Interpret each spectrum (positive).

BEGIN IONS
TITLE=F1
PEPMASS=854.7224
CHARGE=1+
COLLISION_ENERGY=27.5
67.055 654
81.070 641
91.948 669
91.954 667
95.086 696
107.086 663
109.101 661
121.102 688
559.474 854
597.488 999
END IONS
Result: Likely formula C54H92O6 ([M+NH4]+, ion C54H96NO6+). Class: Glycerolipids. Observed at 1143 s.
Assigned peaks: 67.055: C5H7+ | 81.070: C6H9+ | 95.086: C7H11+ | 107.086: C8H11+ | 109.101: C8H13+ | 121.102: C9H13+ | 559.474: C36H63O4+ | 597.488: C39H65O4+

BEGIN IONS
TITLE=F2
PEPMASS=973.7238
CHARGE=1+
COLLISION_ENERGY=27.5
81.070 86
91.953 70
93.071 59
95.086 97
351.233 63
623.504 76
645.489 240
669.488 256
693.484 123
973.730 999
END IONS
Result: Likely formula C63H98O6 ([M+Na]+, ion C63H98NaO6+). Class: Glycerolipids. Observed at 1143 s.
Assigned peaks: 81.070: C6H9+ | 93.071: C7H9+ | 95.086: C7H11+ | 973.730: precursor

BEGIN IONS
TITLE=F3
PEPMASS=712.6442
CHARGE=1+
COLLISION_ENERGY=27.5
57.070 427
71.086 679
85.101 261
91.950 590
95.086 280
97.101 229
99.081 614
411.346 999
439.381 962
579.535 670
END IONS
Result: triacylglycerol; TG 40:0; C43H82O6; [M+NH4]+. Observed at 1143 s.
Assigned peaks: 57.070: C4H9+ | 71.086: C5H11+ | 85.101: C6H13+ | 95.086: C7H11+ | 97.101: C7H13+ | 99.081: C6H11O+ | 411.346: C25H47O4+ | 439.381: C27H51O4+ | 579.535: C37H71O4+

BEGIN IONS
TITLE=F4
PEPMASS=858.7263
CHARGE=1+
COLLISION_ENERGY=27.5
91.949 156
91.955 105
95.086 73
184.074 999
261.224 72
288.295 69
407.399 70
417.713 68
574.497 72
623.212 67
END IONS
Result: [M+H]+ of PC O-42:1, C50H100NO7P (rule-based lipid annotation). Observed at 1152 s.
Assigned peaks: 95.086: C7H11+ | 184.074: C5H15NO4P+ | 261.224: C18H29O+ | 574.497: C33H69NO4P+

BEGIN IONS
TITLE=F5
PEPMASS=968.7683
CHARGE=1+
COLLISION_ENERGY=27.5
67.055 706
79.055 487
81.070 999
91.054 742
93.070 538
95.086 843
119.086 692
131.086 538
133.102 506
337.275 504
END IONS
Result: Lipid: TG 60:12 (C63H98O6, [M+NH4]+). Observed at 1153 s.
Assigned peaks: 67.055: C5H7+ | 79.055: C6H7+ | 81.070: C6H9+ | 91.054: C7H7+ | 93.070: C7H9+ | 95.086: C7H11+ | 119.086: C9H11+ | 131.086: C10H11+ | 133.102: C10H13+ | 337.275: C21H37O3+

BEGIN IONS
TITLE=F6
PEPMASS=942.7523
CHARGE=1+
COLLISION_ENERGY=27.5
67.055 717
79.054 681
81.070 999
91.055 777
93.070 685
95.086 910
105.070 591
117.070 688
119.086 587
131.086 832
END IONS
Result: Likely formula C61H96O6 ([M+NH4]+, ion C61H100NO6+). Class: Glycerolipids. Observed at 1156 s.
Assigned peaks: 67.055: C5H7+ | 79.054: C6H7+ | 81.070: C6H9+ | 91.055: C7H7+ | 93.070: C7H9+ | 95.086: C7H11+ | 105.070: C8H9+ | 117.070: C9H9+ | 119.086: C9H11+ | 131.086: C10H11+

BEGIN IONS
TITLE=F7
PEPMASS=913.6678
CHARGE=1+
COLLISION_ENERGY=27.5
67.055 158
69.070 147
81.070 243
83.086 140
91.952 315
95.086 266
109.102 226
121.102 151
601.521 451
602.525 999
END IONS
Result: Best ion formula, uncertain: C57H94KO6+. Observed at 1157 s.
Assigned peaks: 67.055: C5H7+ | 69.070: C5H9+ | 81.070: C6H9+ | 83.086: C6H11+ | 95.086: C7H11+ | 109.102: C8H13+ | 121.102: C9H13+ | 601.521: C39H69O4+

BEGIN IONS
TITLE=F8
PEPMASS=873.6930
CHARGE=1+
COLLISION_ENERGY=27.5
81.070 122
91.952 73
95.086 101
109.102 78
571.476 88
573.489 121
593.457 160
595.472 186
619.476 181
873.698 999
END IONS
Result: Best ion formula, uncertain: C55H94NaO6+. Observed at 1161 s.
Assigned peaks: 81.070: C6H9+ | 95.086: C7H11+ | 109.102: C8H13+ | 873.698: precursor

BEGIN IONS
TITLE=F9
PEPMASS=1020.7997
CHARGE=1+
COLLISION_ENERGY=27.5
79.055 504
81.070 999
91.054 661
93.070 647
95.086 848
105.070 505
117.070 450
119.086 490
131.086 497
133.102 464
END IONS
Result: Likely formula C67H102O6 ([M+NH4]+, ion C67H106NO6+). Class: Glycerolipids. Observed at 1162 s.
Assigned peaks: 79.055: C6H7+ | 81.070: C6H9+ | 91.054: C7H7+ | 93.070: C7H9+ | 95.086: C7H11+ | 105.070: C8H9+ | 117.070: C9H9+ | 119.086: C9H11+ | 131.086: C10H11+ | 133.102: C10H13+

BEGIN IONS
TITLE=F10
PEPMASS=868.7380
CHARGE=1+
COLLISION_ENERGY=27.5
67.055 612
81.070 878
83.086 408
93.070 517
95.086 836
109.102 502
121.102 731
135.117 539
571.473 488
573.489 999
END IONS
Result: Lipid: TG 52:6 (C55H94O6, [M+NH4]+). Observed at 1164 s.
Assigned peaks: 67.055: C5H7+ | 81.070: C6H9+ | 83.086: C6H11+ | 93.070: C7H9+ | 95.086: C7H11+ | 109.102: C8H13+ | 121.102: C9H13+ | 135.117: C10H15+ | 571.473: C37H63O4+ | 573.489: C37H65O4+

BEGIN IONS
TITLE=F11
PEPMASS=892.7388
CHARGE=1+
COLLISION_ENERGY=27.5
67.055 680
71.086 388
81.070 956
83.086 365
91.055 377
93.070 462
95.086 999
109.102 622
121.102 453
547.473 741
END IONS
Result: Likely formula C57H94O6 ([M+NH4]+, ion C57H98NO6+). Class: Glycerolipids. Observed at 1164 s.
Assigned peaks: 67.055: C5H7+ | 71.086: C5H11+ | 81.070: C6H9+ | 83.086: C6H11+ | 91.055: C7H7+ | 93.070: C7H9+ | 95.086: C7H11+ | 109.102: C8H13+ | 121.102: C9H13+ | 547.473: C35H63O4+

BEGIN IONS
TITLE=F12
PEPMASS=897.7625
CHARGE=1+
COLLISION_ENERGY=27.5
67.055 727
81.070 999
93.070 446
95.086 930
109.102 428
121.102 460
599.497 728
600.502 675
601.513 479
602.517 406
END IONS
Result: The ion is C56H101N2O6+. This ion alone may not settle the call. Observed at 1167 s.
Assigned peaks: 67.055: C5H7+ | 81.070: C6H9+ | 93.070: C7H9+ | 95.086: C7H11+ | 109.102: C8H13+ | 121.102: C9H13+ | 599.497: C34H67N2O6+ | 600.502: C38H66NO4+ | 601.513: C34H69N2O6+ | 602.517: C38H68NO4+

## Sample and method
Species: Mus musculus
Instrument: Thermo Q Exactive Orbitrap
Medium: control diet
Treatment: dimethyl fumarate
Material: blood plasma
This injection: sample source: Plasma; chromatography: Reversed phase; Thermo Acclaim C30 (150 x 2.1mm,3um); diet: ctrl
Study: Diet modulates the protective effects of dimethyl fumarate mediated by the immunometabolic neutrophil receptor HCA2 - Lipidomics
